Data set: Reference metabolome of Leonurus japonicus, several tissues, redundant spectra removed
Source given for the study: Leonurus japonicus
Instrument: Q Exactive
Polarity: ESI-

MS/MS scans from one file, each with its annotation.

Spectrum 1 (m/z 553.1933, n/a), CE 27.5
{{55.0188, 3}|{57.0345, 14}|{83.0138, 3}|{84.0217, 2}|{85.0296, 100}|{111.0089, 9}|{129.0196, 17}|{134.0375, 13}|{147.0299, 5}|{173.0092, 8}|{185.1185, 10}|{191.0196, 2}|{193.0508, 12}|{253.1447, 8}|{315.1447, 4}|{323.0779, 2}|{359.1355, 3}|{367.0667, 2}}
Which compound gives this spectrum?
Likely formula C26H34O13 ([M-H]-, ion C26H33O13-). Estimated probability 0.99.

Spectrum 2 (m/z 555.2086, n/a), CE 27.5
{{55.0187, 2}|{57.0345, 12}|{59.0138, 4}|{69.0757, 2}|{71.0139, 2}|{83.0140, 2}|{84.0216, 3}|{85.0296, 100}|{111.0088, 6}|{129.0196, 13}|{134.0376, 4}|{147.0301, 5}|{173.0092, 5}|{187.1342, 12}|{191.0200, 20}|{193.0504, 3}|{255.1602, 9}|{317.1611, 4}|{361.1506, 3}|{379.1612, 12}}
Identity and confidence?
The ion is C26H35O13-. Estimated probability 1.00.

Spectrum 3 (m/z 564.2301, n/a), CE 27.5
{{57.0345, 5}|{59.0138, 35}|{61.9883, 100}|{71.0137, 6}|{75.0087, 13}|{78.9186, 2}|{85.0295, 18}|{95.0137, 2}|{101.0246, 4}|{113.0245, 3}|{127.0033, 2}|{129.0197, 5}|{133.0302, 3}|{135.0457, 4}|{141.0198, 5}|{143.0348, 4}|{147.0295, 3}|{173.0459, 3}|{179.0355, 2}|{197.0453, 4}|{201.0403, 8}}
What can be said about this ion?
The ion is best explained as C24H38NO14-.

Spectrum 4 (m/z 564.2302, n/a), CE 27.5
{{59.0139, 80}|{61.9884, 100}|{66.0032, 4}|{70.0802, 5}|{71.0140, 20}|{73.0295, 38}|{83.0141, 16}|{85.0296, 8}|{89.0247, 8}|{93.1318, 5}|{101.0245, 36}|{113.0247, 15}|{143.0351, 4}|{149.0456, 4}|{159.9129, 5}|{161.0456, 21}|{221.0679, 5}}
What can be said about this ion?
Level 4: C24H38NO14-.

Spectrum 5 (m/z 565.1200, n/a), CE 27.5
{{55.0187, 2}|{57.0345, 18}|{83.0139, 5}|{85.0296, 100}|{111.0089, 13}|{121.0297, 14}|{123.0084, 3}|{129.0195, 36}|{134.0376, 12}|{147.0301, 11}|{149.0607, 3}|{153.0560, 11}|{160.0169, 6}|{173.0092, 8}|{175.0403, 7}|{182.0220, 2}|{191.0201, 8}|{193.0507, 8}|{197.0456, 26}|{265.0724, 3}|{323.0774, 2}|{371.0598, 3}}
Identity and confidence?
Likely formula C25H26O15 ([M-H]-, ion C25H25O15-). Likely class: Organooxygen compounds. Estimated probability 0.98.
Structure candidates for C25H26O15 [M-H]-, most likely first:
  COc1cc(C=CC(=O)OC(C(=O)O)C(O)C(O)C(OC(=O)c2cc(OC)c(O)c(OC)c2)C(=O)O)ccc1O (in silico) 0.09
  COc1cc(C=CC(=O)OC(C(O)C(=O)O)C(O)C(OC(=O)c2cc(OC)c(O)c(OC)c2)C(=O)O)ccc1O (in silico) 0.04
  COc1cc(C=CC(=O)OC(C(OC(=O)c2cc(OC)c(O)c(OC)c2)C(=O)O)C(O)C(O)C(=O)O)ccc1O (in silico) 0.03
  not listed 0.84

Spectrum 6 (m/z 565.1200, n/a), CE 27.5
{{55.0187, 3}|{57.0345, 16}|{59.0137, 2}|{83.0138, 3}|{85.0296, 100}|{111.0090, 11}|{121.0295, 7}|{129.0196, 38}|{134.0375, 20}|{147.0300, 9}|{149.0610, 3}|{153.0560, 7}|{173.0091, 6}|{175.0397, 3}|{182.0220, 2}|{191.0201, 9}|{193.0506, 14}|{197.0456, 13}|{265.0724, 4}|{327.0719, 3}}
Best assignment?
Likely formula C25H26O15 ([M-H]-, ion C25H25O15-). Likely class: Organooxygen compounds. Estimated probability 0.99.
Structure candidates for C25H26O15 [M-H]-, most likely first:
  COc1cc(C=CC(=O)OC(C(=O)O)C(O)C(O)C(OC(=O)c2cc(OC)c(O)c(OC)c2)C(=O)O)ccc1O (in silico) 0.09
  COc1cc(C=CC(=O)OC(C(O)C(=O)O)C(O)C(OC(=O)c2cc(OC)c(O)c(OC)c2)C(=O)O)ccc1O (in silico) 0.04
  COc1cc(C=CC(=O)OC(C(OC(=O)c2cc(OC)c(O)c(OC)c2)C(=O)O)C(O)C(O)C(=O)O)ccc1O (in silico) 0.03
  not listed 0.84

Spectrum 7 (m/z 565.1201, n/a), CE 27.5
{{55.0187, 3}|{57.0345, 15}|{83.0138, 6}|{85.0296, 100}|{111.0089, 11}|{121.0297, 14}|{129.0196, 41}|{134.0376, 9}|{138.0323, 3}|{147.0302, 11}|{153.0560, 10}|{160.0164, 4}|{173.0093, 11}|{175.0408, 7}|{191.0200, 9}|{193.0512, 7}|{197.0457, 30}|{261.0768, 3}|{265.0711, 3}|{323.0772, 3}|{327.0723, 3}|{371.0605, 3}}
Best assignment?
Likely formula C25H26O15 ([M-H]-, ion C25H25O15-). Likely class: Organooxygen compounds. Estimated probability 0.99.
Structure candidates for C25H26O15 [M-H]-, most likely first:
  COc1cc(C=CC(=O)OC(C(=O)O)C(O)C(O)C(OC(=O)c2cc(OC)c(O)c(OC)c2)C(=O)O)ccc1O (in silico) 0.09
  COc1cc(C=CC(=O)OC(C(O)C(=O)O)C(O)C(OC(=O)c2cc(OC)c(O)c(OC)c2)C(=O)O)ccc1O (in silico) 0.04
  COc1cc(C=CC(=O)OC(C(OC(=O)c2cc(OC)c(O)c(OC)c2)C(=O)O)C(O)C(O)C(=O)O)ccc1O (in silico) 0.03
  not listed 0.84

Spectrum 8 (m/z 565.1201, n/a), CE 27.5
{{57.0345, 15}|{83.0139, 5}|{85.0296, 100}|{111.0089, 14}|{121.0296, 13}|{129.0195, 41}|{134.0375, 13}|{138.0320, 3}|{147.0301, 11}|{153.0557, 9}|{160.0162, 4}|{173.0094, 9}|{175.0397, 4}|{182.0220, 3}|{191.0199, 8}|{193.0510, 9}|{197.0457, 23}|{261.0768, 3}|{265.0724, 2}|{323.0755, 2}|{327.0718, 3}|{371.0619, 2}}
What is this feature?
Likely formula C25H26O15 ([M-H]-, ion C25H25O15-). Likely class: Organooxygen compounds. Estimated probability 0.99.
Structure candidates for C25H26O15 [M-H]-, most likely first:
  COc1cc(C=CC(=O)OC(C(=O)O)C(O)C(O)C(OC(=O)c2cc(OC)c(O)c(OC)c2)C(=O)O)ccc1O (in silico) 0.09
  COc1cc(C=CC(=O)OC(C(O)C(=O)O)C(O)C(OC(=O)c2cc(OC)c(O)c(OC)c2)C(=O)O)ccc1O (in silico) 0.04
  COc1cc(C=CC(=O)OC(C(OC(=O)c2cc(OC)c(O)c(OC)c2)C(=O)O)C(O)C(O)C(=O)O)ccc1O (in silico) 0.03
  not listed 0.84

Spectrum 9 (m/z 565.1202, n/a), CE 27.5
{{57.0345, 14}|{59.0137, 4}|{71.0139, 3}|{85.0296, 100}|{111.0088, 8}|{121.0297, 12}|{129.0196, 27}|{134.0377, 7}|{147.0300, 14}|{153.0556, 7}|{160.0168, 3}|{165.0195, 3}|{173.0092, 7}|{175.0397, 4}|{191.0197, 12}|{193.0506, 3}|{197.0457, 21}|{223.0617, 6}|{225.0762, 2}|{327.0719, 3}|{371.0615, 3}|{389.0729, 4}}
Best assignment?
Likely formula C25H26O15 ([M-H]-, ion C25H25O15-). Likely class: Organooxygen compounds. Estimated probability 0.98.
Structure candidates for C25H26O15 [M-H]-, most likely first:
  COc1cc(C=CC(=O)OC(C(=O)O)C(O)C(O)C(OC(=O)c2cc(OC)c(O)c(OC)c2)C(=O)O)ccc1O (in silico) 0.09
  COc1cc(C=CC(=O)OC(C(O)C(=O)O)C(O)C(OC(=O)c2cc(OC)c(O)c(OC)c2)C(=O)O)ccc1O (in silico) 0.04
  COc1cc(C=CC(=O)OC(C(OC(=O)c2cc(OC)c(O)c(OC)c2)C(=O)O)C(O)C(O)C(=O)O)ccc1O (in silico) 0.03
  not listed 0.84

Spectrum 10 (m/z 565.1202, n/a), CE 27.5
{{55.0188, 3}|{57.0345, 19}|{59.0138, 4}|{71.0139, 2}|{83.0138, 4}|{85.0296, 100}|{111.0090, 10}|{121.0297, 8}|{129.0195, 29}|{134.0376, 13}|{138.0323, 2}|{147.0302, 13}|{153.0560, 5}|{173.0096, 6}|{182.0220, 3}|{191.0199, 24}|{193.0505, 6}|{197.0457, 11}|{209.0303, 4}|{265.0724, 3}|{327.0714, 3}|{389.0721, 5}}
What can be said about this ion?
Likely formula C25H26O15 ([M-H]-, ion C25H25O15-). Estimated probability 0.98.
Structure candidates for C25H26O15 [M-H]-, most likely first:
  COc1cc(C=CC(=O)OC(C(=O)O)C(O)C(O)C(OC(=O)c2cc(OC)c(O)c(OC)c2)C(=O)O)ccc1O (in silico) 0.09
  COc1cc(C=CC(=O)OC(C(O)C(=O)O)C(O)C(OC(=O)c2cc(OC)c(O)c(OC)c2)C(=O)O)ccc1O (in silico) 0.04
  COc1cc(C=CC(=O)OC(C(OC(=O)c2cc(OC)c(O)c(OC)c2)C(=O)O)C(O)C(O)C(=O)O)ccc1O (in silico) 0.03
  not listed 0.84

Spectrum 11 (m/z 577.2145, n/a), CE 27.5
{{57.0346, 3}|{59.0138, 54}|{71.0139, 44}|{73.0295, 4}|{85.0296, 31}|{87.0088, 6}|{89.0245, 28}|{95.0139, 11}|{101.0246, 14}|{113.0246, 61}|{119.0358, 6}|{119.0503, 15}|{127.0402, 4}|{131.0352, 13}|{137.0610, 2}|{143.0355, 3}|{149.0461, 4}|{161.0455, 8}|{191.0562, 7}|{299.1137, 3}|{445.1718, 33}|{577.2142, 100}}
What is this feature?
The ion is C25H37O15-. Estimated probability 0.99.

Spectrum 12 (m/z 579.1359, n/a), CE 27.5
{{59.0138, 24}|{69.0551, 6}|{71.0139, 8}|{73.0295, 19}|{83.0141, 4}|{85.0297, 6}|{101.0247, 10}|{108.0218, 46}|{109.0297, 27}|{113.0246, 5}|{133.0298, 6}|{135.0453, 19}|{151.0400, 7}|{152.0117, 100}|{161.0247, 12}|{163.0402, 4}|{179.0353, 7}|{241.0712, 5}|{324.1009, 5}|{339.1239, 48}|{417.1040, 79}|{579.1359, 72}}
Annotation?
Likely formula C26H28O15 ([M-H]-, ion C26H27O15-). Likely class: Organooxygen compounds. Estimated probability 0.97.
Structure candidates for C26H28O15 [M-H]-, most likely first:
  O=C(C=Cc1ccc(O)c(O)c1)OCC1(O)COC(OC2C(Oc3ccc(O)c(C(=O)O)c3)OCC(O)C2O)C1O (in silico) 0.15
  not listed 0.85
